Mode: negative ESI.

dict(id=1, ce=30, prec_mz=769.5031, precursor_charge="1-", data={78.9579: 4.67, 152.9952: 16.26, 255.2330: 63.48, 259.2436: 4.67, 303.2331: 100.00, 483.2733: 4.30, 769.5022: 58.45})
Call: Fragments are those of a phosphatidylglycerol (or its isomer BMP). Mass fits PG 16:0_20:4, C42H75O10P, as [M-H]-. Retention 4.2 min.
Fragment ions: 152.9952 = C3H6O5P- | 255.2330 = C16H31O2- | 259.2436 = C19H31- | 303.2331 = C20H31O2- | 483.2733 = C22H44O9P- | 769.5022 = C42H74O10P- (precursor)

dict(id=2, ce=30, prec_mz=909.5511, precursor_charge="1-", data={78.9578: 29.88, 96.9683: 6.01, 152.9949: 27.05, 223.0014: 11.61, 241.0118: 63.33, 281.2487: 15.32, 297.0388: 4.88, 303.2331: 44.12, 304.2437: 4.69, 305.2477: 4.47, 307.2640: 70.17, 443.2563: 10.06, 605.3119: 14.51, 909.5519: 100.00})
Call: [M-H]- of PI 20:2_20:4, C49H83O13P (rule-based lipid annotation). Retention 4.1 min.
Fragment ions: 152.9949 = C3H6O5P- | 223.0014 = C6H8O7P- | 241.0118 = C6H10O8P- | 281.2487 = C18H33O2- | 297.0388 = C9H14O9P- | 303.2331 = C20H31O2- | 305.2477 = C20H33O2- | 307.2640 = C20H35O2- | 443.2563 = C23H40O6P- | 909.5519 = C49H82O13P- (precursor)

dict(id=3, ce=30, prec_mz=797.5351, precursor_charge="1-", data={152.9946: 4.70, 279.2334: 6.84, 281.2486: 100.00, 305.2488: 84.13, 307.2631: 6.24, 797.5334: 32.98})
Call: Lipid: PG 18:1_20:3 (C44H79O10P, [M-H]-). Retention 4.1 min.
Fragment ions: 279.2334 = C18H31O2- | 281.2486 = C18H33O2- | 305.2488 = C20H33O2- | 797.5334 = C44H78O10P- (precursor)

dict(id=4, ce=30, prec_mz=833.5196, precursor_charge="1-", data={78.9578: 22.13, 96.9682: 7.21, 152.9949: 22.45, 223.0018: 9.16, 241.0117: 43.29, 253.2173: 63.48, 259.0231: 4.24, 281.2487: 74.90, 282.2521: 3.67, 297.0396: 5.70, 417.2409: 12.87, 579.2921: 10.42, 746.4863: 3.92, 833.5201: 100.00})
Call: Lipid: PI 16:1_18:1 (C43H79O13P, [M-H]-). Retention 4.0 min.
Fragment ions: 152.9949 = C3H6O5P- | 223.0018 = C6H8O7P- | 241.0117 = C6H10O8P- | 253.2173 = C16H29O2- | 259.0231 = C6H12O9P- | 281.2487 = C18H33O2- | 297.0396 = C16H9O6- | 417.2409 = C21H38O6P- | 579.2921 = C27H48O11P- | 833.5201 = C43H78O13P- (precursor)

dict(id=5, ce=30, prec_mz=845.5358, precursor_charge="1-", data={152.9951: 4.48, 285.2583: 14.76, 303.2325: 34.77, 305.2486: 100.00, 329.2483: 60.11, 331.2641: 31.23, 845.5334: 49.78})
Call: PG 42:8, C48H79O10P, [M-H]-; phosphatidylglycerol (or its isomer BMP) by its class-specific fragments. Retention 4.0 min.
Fragment ions: 152.9951 = C3H6O5P- | 285.2583 = C21H33- | 303.2325 = C20H31O2- | 305.2486 = C20H33O2- | 329.2483 = C22H33O2- | 331.2641 = C22H35O2- | 845.5334 = C48H78O10P- (precursor)

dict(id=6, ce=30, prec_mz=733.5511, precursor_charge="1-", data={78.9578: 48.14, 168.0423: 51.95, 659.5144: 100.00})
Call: Lipid SM 32:1;O2 (C37H75N2O6P, [M+CH3COO]-); chains and positions are not fixed. Retention 4.0 min.
Fragment ions: 168.0423 = C4H11NO4P- | 659.5144 = C36H72N2O6P- loss of C3H6O2

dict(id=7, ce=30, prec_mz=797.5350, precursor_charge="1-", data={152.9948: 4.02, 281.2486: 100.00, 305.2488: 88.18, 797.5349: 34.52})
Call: Lipid: PG 18:1_20:3 (C44H79O10P, [M-H]-). Retention 4.2 min.
Fragment ions: 281.2486 = C18H33O2- | 305.2488 = C20H33O2- | 797.5349 = C44H78O10P- (precursor)

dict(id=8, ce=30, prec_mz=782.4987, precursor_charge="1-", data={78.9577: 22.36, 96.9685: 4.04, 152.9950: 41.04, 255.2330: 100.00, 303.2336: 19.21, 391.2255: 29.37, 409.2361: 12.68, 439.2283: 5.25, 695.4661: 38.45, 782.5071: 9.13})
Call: [M-H]- of PS 16:0_20:4, C42H74NO10P (rule-based lipid annotation). Double-bond positions are not determined. Retention 4.1 min.
Fragment ions: 152.9950 = C3H6O5P- | 255.2330 = C16H31O2- | 303.2336 = C20H31O2- | 391.2255 = C19H36O6P- | 409.2361 = C19H38O7P- | 695.4661 = C39H68O8P- loss of C3H5NO2

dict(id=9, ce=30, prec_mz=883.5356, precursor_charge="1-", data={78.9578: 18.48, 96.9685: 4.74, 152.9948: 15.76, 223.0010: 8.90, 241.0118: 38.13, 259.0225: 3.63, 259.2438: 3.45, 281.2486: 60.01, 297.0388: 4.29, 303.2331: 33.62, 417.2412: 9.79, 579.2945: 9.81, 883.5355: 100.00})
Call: Level 3: PI 18:1_20:4 | C47H81O13P | [M-H]-. Retention 4.1 min.
Fragment ions: 152.9948 = C3H6O5P- | 223.0010 = C6H8O7P- | 241.0118 = C6H10O8P- | 259.0225 = C6H12O9P- | 259.2438 = C19H31- | 281.2486 = C18H33O2- | 297.0388 = C9H14O9P- | 303.2331 = C20H31O2- | 417.2412 = C21H38O6P- | 579.2945 = C27H48O11P- | 883.5355 = C47H80O13P- (precursor)

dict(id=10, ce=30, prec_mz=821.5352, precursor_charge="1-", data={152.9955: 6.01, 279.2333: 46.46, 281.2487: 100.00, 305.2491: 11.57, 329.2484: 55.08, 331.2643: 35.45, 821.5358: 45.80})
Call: Level 3: PG 40:6 | C46H79O10P | [M-H]-. Retention 3.9 min.
Fragment ions: 152.9955 = C3H6O5P- | 279.2333 = C18H31O2- | 281.2487 = C18H33O2- | 305.2491 = C20H33O2- | 329.2484 = C22H33O2- | 331.2643 = C22H35O2- | 821.5358 = C46H78O10P- (precursor)

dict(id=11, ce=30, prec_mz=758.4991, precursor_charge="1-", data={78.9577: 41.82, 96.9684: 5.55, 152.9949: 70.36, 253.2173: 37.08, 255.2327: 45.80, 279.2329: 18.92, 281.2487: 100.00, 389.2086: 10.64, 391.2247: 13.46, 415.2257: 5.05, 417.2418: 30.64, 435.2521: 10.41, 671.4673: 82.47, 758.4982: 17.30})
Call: Lipid: PS 34:2 (C40H74NO10P, [M-H]-). Retention 4.1 min.
Fragment ions: 152.9949 = C3H6O5P- | 253.2173 = C16H29O2- | 255.2327 = C16H31O2- | 279.2329 = C18H31O2- | 281.2487 = C18H33O2- | 389.2086 = C19H34O6P- | 391.2247 = C19H36O6P- | 415.2257 = C21H36O6P- | 417.2418 = C21H38O6P- | 435.2521 = C21H40O7P- | 758.4982 = C40H73NO10P- (precursor)

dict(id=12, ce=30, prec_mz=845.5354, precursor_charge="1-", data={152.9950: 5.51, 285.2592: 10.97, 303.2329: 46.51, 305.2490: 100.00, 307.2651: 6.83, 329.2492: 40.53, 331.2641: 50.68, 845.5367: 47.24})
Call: Level 3: PG 42:8 | C48H79O10P | [M-H]-. Only the total of carbons and double bonds is known. Retention 3.9 min.
Fragment ions: 152.9950 = C3H6O5P- | 285.2592 = C21H33- | 303.2329 = C20H31O2- | 305.2490 = C20H33O2- | 329.2492 = C22H33O2- | 331.2641 = C22H35O2- | 845.5367 = C48H78O10P- (precursor)

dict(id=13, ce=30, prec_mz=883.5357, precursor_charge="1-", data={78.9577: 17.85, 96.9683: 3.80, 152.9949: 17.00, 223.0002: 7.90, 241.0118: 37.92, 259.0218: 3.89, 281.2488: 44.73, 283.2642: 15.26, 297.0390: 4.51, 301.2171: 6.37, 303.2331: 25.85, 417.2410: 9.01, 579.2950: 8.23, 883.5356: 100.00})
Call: Level 3: PI 18:1_20:4 | C47H81O13P | [M-H]-. Retention 4.2 min.
Fragment ions: 152.9949 = C3H6O5P- | 241.0118 = C6H10O8P- | 259.0218 = C6H12O9P- | 281.2488 = C18H33O2- | 283.2642 = C18H35O2- | 301.2171 = C20H29O2- | 303.2331 = C20H31O2- | 417.2410 = C21H38O6P- | 579.2950 = C27H48O11P- | 883.5356 = C47H80O13P- (precursor)

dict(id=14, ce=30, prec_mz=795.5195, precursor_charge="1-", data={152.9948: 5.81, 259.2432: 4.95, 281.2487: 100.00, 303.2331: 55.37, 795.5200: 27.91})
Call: PG 18:1_20:4, C44H77O10P, [M-H]-; phosphatidylglycerol (or its isomer BMP) by its class-specific fragments. Retention 3.9 min.
Fragment ions: 152.9948 = C3H6O5P- | 259.2432 = C19H31- | 281.2487 = C18H33O2- | 303.2331 = C20H31O2- | 795.5200 = C44H76O10P- (precursor)

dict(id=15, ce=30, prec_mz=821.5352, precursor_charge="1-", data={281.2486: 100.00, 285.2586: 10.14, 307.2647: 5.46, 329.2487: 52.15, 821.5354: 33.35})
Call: phosphatidylglycerol (or its isomer BMP); PG 18:1_22:5; C46H79O10P; [M-H]-. Retention 4.0 min.
Fragment ions: 281.2486 = C18H33O2- | 285.2586 = C21H33- | 307.2647 = C20H35O2- | 329.2487 = C22H33O2- | 821.5354 = C46H78O10P- (precursor)

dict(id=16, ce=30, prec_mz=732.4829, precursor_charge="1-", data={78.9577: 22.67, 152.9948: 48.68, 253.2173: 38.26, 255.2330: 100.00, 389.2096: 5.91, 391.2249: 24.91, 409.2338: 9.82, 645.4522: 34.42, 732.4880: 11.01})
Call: PS 16:0_16:1, C38H72NO10P, [M-H]-; phosphatidylserine by its class-specific fragments. Retention 4.1 min.
Fragment ions: 152.9948 = C3H6O5P- | 253.2173 = C16H29O2- | 255.2330 = C16H31O2- | 389.2096 = C19H34O6P- | 391.2249 = C19H36O6P- | 732.4880 = C38H71NO10P- (precursor)

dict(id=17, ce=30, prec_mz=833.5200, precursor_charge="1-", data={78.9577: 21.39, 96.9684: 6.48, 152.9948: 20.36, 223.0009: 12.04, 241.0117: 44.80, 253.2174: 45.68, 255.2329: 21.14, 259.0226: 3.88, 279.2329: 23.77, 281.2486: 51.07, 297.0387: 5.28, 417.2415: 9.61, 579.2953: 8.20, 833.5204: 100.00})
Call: PI 34:2, C43H79O13P, [M-H]-; phosphatidylinositol by its class-specific fragments. Retention 4.0 min.
Fragment ions: 152.9948 = C3H6O5P- | 223.0009 = C6H8O7P- | 241.0117 = C6H10O8P- | 253.2174 = C16H29O2- | 255.2329 = C16H31O2- | 259.0226 = C6H12O9P- | 279.2329 = C18H31O2- | 281.2486 = C18H33O2- | 297.0387 = C9H14O9P- | 417.2415 = C21H38O6P- | 579.2953 = C27H48O11P- | 833.5204 = C43H78O13P- (precursor)

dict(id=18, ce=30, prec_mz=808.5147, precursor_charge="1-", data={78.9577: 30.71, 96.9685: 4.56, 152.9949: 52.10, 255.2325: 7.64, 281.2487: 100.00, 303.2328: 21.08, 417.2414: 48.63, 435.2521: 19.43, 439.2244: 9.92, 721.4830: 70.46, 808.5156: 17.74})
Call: PS 18:1_20:4, C44H76NO10P, [M-H]-; phosphatidylserine by its class-specific fragments. Retention 4.2 min.
Fragment ions: 152.9949 = C3H6O5P- | 255.2325 = C16H31O2- | 281.2487 = C18H33O2- | 303.2328 = C20H31O2- | 417.2414 = C21H38O6P- | 435.2521 = C21H40O7P- | 439.2244 = C23H36O6P- | 808.5156 = C44H75NO10P- (precursor)

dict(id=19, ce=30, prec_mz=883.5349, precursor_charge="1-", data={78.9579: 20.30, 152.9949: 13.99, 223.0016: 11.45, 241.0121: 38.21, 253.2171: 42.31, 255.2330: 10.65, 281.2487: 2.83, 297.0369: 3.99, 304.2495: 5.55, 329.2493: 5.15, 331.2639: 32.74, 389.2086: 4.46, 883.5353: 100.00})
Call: Level 3: PI 16:1_22:4 | C47H81O13P | [M-H]-. Retention 4.0 min.
Fragment ions: 152.9949 = C3H6O5P- | 223.0016 = C6H8O7P- | 241.0121 = C6H10O8P- | 253.2171 = C16H29O2- | 255.2330 = C16H31O2- | 281.2487 = C18H33O2- | 329.2493 = C22H33O2- | 331.2639 = C22H35O2- | 389.2086 = C19H34O6P- | 883.5353 = C47H80O13P- (precursor)

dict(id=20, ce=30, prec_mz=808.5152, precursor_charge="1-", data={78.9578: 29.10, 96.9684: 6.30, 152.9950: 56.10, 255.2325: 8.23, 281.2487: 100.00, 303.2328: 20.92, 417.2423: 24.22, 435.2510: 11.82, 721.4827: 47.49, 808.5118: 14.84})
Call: Head-group and chain ions give phosphatidylserine: PS 18:1_20:4, C44H76NO10P, [M-H]-. Retention 4.2 min.
Fragment ions: 152.9950 = C3H6O5P- | 255.2325 = C16H31O2- | 281.2487 = C18H33O2- | 303.2328 = C20H31O2- | 417.2423 = C28H33O3- | 435.2510 = C21H40O7P- | 721.4827 = C41H70O8P- loss of C3H5NO2 | 808.5118 = C44H75NO10P- (precursor)

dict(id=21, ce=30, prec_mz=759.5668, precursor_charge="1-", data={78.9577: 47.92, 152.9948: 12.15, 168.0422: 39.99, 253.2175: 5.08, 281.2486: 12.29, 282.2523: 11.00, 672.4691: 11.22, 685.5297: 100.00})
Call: Ion C41H80N2O8P-, likely [M+CH3COO]- of C39H77N2O6P; structure open. Likely class: Sphingolipids. Retention 4.2 min.
Fragment ions: 168.0422 = C4H11NO4P- | 253.2175 = C16H29O2- | 281.2486 = C18H33O2- | 685.5297 = C38H74N2O6P- loss of C3H6O2

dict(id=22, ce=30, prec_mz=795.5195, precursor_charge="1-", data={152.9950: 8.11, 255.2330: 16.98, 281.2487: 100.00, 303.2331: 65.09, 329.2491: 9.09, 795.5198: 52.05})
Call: [M-H]- of PG 18:1_20:4, C44H77O10P (rule-based lipid annotation). Retention 4.0 min.
Fragment ions: 152.9950 = C3H6O5P- | 255.2330 = C16H31O2- | 281.2487 = C18H33O2- | 303.2331 = C20H31O2- | 329.2491 = C22H33O2- | 795.5198 = C44H76O10P- (precursor)

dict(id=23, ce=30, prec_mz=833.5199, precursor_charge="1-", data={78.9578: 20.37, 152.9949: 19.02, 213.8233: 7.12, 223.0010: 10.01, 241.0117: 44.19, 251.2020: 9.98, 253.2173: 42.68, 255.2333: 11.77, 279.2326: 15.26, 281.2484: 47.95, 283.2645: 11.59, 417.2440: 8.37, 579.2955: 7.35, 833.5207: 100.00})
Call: [M-H]- of PI 16:1_18:1, C43H79O13P (rule-based lipid annotation). Retention 4.1 min.
Fragment ions: 152.9949 = C3H6O5P- | 223.0010 = C6H8O7P- | 241.0117 = C6H10O8P- | 251.2020 = C16H27O2- | 253.2173 = C16H29O2- | 255.2333 = C16H31O2- | 279.2326 = C18H31O2- | 281.2484 = C18H33O2- | 283.2645 = C18H35O2- | 417.2440 = C28H33O3- | 833.5207 = C43H78O13P- (precursor)

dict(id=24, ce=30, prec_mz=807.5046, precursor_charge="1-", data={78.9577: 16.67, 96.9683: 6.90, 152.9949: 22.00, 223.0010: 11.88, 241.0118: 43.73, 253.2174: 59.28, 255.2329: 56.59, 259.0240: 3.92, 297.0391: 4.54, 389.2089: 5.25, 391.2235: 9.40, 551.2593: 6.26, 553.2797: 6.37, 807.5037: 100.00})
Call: Head-group and chain ions give phosphatidylinositol: PI 16:0_16:1, C41H77O13P, [M-H]-. Chain lengths come from the fragments; sn-positions and double-bond positions are open. Retention 4.0 min.
Fragment ions: 152.9949 = C3H6O5P- | 223.0010 = C6H8O7P- | 241.0118 = C6H10O8P- | 253.2174 = C16H29O2- | 255.2329 = C16H31O2- | 259.0240 = C13H7O6- | 389.2089 = C19H34O6P- | 553.2797 = C25H46O11P- | 807.5037 = C41H76O13P- (precursor)

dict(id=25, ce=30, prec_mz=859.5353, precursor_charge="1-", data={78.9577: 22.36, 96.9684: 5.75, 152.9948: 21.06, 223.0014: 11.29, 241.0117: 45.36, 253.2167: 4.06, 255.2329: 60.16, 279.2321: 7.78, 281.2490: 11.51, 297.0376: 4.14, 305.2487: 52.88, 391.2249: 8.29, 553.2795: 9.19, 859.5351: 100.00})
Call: Level 3: PI 16:0_20:3 | C45H81O13P | [M-H]-. Retention 4.2 min.
Fragment ions: 152.9948 = C3H6O5P- | 223.0014 = C6H8O7P- | 241.0117 = C6H10O8P- | 253.2167 = C16H29O2- | 255.2329 = C16H31O2- | 279.2321 = C18H31O2- | 281.2490 = C18H33O2- | 297.0376 = C9H14O9P- | 305.2487 = C20H33O2- | 391.2249 = C19H36O6P- | 553.2795 = C25H46O11P- | 859.5351 = C45H80O13P- (precursor)

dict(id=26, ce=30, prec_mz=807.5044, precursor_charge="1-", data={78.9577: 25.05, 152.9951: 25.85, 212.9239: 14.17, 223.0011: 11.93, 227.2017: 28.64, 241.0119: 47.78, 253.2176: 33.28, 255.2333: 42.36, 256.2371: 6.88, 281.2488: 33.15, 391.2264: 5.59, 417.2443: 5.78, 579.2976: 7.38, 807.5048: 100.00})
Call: phosphatidylinositol; PI 32:1; C41H77O13P; [M-H]-. Retention 3.9 min.
Fragment ions: 152.9951 = C3H6O5P- | 223.0011 = C6H8O7P- | 227.2017 = C14H27O2- | 241.0119 = C6H10O8P- | 253.2176 = C16H29O2- | 255.2333 = C16H31O2- | 281.2488 = C18H33O2- | 391.2264 = C19H36O6P- | 417.2443 = C28H33O3- | 807.5048 = C41H76O13P- (precursor)

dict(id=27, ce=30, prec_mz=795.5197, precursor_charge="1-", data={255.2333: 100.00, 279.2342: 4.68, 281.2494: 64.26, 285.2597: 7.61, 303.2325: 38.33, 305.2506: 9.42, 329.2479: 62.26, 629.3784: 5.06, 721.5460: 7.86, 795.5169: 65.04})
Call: Tentative composition C44H76O10P-. Retention 4.0 min.
Fragment ions: 255.2333 = C16H31O2- | 281.2494 = C18H33O2- | 303.2325 = C20H31O2- | 329.2479 = C22H33O2- | 795.5169 = C44H76O10P- (precursor)

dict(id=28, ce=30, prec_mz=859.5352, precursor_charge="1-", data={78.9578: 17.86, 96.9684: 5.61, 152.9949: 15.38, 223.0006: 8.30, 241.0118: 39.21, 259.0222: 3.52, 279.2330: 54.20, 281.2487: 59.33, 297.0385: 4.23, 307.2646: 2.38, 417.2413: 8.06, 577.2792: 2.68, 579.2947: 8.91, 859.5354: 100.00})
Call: Lipid: PI 18:1_18:2 (C45H81O13P, [M-H]-). Chain lengths come from the fragments; sn-positions and double-bond positions are open. Retention 4.2 min.
Fragment ions: 152.9949 = C3H6O5P- | 223.0006 = C6H8O7P- | 241.0118 = C6H10O8P- | 259.0222 = C6H12O9P- | 279.2330 = C18H31O2- | 281.2487 = C18H33O2- | 297.0385 = C9H14O9P- | 307.2646 = C20H35O2- | 417.2413 = C21H38O6P- | 577.2792 = C27H46O11P- | 579.2947 = C27H48O11P- | 859.5354 = C45H80O13P- (precursor)

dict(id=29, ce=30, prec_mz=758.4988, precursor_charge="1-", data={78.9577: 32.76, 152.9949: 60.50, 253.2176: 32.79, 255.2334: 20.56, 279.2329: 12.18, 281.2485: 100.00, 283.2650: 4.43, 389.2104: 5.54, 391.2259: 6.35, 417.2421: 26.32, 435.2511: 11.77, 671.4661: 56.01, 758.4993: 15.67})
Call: phosphatidylserine; PS 34:2; C40H74NO10P; [M-H]-. Sum composition; the individual chains are not resolved. Retention 4.2 min.
Fragment ions: 152.9949 = C3H6O5P- | 253.2176 = C16H29O2- | 255.2334 = C16H31O2- | 279.2329 = C18H31O2- | 281.2485 = C18H33O2- | 283.2650 = C18H35O2- | 389.2104 = C19H34O6P- | 391.2259 = C19H36O6P- | 417.2421 = C21H38O6P- | 435.2511 = C21H40O7P- | 671.4661 = C37H68O8P- loss of C3H5NO2 | 758.4993 = C40H73NO10P- (precursor)

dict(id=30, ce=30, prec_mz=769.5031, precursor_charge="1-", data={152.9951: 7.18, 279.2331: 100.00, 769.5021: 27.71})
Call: [M-H]- of PG 18:2_18:2, C42H75O10P (rule-based lipid annotation). Retention 3.9 min.
Fragment ions: 152.9951 = C3H6O5P- | 279.2331 = C18H31O2- | 769.5021 = C42H74O10P- (precursor)

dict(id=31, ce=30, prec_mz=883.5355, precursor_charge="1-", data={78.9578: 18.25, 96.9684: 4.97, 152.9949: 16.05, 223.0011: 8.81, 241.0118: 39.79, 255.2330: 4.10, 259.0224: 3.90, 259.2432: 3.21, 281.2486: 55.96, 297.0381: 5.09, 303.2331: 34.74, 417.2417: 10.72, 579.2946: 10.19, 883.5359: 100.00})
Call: [M-H]- of PI 18:1_20:4, C47H81O13P (rule-based lipid annotation). Retention 4.0 min.
Fragment ions: 152.9949 = C3H6O5P- | 223.0011 = C6H8O7P- | 241.0118 = C6H10O8P- | 255.2330 = C16H31O2- | 259.0224 = C6H12O9P- | 259.2432 = C19H31- | 281.2486 = C18H33O2- | 297.0381 = C9H14O9P- | 303.2331 = C20H31O2- | 417.2417 = C21H38O6P- | 579.2946 = C27H48O11P- | 883.5359 = C47H80O13P- (precursor)

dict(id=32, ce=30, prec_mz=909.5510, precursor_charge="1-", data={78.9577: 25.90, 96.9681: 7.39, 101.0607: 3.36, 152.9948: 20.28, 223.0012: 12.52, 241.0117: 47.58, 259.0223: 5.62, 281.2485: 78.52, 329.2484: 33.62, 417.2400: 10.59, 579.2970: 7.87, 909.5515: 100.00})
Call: Level 3: PI 18:1_22:5 | C49H83O13P | [M-H]-. Double-bond positions are not determined. Retention 4.1 min.
Fragment ions: 101.0607 = C5H9O2- | 152.9948 = C3H6O5P- | 223.0012 = C6H8O7P- | 241.0117 = C6H10O8P- | 259.0223 = C6H12O9P- | 281.2485 = C18H33O2- | 329.2484 = C22H33O2- | 417.2400 = C21H38O6P- | 909.5515 = C49H82O13P- (precursor)

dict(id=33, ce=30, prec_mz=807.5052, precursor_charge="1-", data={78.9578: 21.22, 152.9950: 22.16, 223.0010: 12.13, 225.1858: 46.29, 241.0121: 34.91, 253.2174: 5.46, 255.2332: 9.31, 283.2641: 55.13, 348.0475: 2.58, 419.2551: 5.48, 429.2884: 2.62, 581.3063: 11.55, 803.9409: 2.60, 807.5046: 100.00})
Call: Level 3: PI 14:1_18:0 | C41H77O13P | [M-H]-. Retention 4.1 min.
Fragment ions: 152.9950 = C3H6O5P- | 223.0010 = C6H8O7P- | 225.1858 = C14H25O2- | 241.0121 = C6H10O8P- | 253.2174 = C16H29O2- | 255.2332 = C16H31O2- | 283.2641 = C18H35O2- | 807.5046 = C41H76O13P- (precursor)

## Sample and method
Sample origin: Homo sapiens
Instrument: Thermo Q Exactive HF hybrid Orbitrap
Time: 12 days
Mass range: lowmz
Treatment: fatty acid supplementation
Genotype: HADHA mutant
Material: iPSC-derived cardiomyocytes
Method: reversed phase C18, negative mode
Study: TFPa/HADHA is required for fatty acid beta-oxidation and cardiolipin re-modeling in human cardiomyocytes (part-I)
